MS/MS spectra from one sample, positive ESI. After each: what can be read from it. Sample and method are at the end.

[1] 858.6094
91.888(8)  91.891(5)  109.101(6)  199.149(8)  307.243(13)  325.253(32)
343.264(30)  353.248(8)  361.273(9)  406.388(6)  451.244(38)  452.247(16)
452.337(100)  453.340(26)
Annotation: The ion is C50H84NO10+. This ion alone may not settle the call. Confidence 0.95. Elutes at 4.0 min.
Peak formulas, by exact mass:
  109.101 = C8H13+
  199.149 = C15H19+
  307.243 = C23H31+
  325.253 = C23H33O+
  343.264 = C23H35O2+
  353.248 = C24H33O2+
  361.273 = C23H37O3+
  451.244 = C35H31+
  452.337 = C26H46NO5+

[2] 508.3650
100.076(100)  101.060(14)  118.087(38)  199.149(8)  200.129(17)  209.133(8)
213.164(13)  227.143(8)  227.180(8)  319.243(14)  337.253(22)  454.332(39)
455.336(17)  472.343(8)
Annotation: Val-CA, CC(C)C(NC(=O)CCC(C)C1CCC2C3C(O)CC4CC(O)CCC4(C)C3CC(O)C12C)C(=O)O or a close isomer (C29H49NO6, [M+H]+). Confidence 0.93. Elutes at 4.0 min.
Peak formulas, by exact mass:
  100.076 = C5H10NO+
  101.060 = C5H9O2+
  118.087 = C5H12NO2+
  199.149 = C15H19+
  200.129 = C10H18NO3+
  209.133 = C16H17+
  213.164 = C16H21+
  227.143 = C16H19O+
  227.180 = C17H23+
  454.332 = C29H44NO3+ (loss of 3 H2O)
  472.343 = C29H46NO4+ (loss of 2 H2O)

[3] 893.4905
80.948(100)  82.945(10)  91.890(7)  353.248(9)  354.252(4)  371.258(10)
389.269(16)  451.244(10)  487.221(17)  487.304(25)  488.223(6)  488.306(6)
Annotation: No confident match or formula. Elutes at 4.0 min.

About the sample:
Organism or sample type: Homo sapiens
Acquired on: Q Exactive
Preparation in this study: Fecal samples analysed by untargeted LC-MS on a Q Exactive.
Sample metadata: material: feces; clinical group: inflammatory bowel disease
Dataset: IBD Stool Samples Metabolomics
Tags: metabolomics, LCMS, Untargeted Metabolomics, Stool
Accession: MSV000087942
